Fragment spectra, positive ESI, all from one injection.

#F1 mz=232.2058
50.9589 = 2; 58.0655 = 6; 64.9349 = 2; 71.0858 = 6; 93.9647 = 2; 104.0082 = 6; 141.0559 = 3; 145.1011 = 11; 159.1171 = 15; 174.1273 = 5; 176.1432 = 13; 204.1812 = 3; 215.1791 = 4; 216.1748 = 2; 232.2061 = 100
Ion formula C16H26N+; adduct and structure open. Observed at 8.8 min.
Peak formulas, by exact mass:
  232.2061 = C16H26N+ precursor
  216.1748 = C15H22N+ loss of CH4
  215.1791 = C16H23+ loss of NH3
  176.1432 = C12H18N+ loss of C4H8
  174.1273 = C12H16N+ loss of C4H10
  159.1171 = C12H15+ loss of C4H11N
  145.1011 = C11H13+ loss of C5H13N
  71.0858 = C5H11+
  58.0655 = C3H8N+

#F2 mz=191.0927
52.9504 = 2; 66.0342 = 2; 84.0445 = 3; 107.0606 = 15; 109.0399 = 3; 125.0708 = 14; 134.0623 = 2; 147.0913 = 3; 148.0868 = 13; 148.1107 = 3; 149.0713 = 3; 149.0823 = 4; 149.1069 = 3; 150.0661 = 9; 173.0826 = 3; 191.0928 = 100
Ion formula C9H11N4O+; adduct and structure open. Observed at 11.7 min.
Peak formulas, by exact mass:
  191.0928 = C9H11N4O+ precursor
  173.0826 = C9H9N4+ loss of H2O
  150.0661 = C7H8N3O+ loss of C2H3N
  149.0823 = C7H9N4+ loss of C2H2O
  149.0713 = C8H9N2O+ loss of CH2N2
  148.0868 = C8H10N3+ loss of HNCO
  125.0708 = C6H9N2O+ loss of C3H2N2
  109.0399 = C5H5N2O+ loss of C4H6N2
  107.0606 = C6H7N2+ loss of C3H4N2O
  84.0445 = C4H6NO+
  66.0342 = C4H4N+

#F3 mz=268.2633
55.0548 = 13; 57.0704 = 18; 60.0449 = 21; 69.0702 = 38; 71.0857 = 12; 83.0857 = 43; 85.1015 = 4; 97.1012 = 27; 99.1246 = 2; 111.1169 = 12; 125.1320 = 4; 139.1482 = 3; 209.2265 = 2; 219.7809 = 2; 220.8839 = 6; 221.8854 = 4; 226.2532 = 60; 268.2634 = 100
Ion formula C17H34NO+; adduct and structure open. Observed at 11.9 min.
Peak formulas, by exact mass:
  268.2634 = C17H34NO+ precursor
  226.2532 = C15H32N+ loss of C2H2O
  209.2265 = C15H29+ loss of C2H5NO
  139.1482 = C10H19+
  125.1320 = C9H17+
  111.1169 = C8H15+
  97.1012 = C7H13+
  85.1015 = C6H13+
  83.0857 = C6H11+
  71.0857 = C5H11+
  69.0702 = C5H9+
  60.0449 = C2H6NO+
  57.0704 = C4H9+
  55.0548 = C4H7+

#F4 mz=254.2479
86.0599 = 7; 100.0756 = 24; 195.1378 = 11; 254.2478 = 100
Ion formula C16H32NO+; adduct and structure open. Observed at 5.2 min.
Peak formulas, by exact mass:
  254.2478 = C16H32NO+ precursor
  100.0756 = C5H10NO+
  86.0599 = C4H8NO+

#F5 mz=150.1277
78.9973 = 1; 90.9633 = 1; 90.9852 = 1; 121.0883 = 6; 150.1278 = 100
Ion formula C10H16N+; adduct and structure open. Observed at 9.5 min.
Peak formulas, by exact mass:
  150.1278 = C10H16N+ precursor
  121.0883 = C8H11N+•

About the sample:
MS platform: Q Exactive
Method: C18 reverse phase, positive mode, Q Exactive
Run type: blank
Study: ONR Primary - Rat - plasma
Tags: GNPS, ONR, sleep, metabolomics
MassIVE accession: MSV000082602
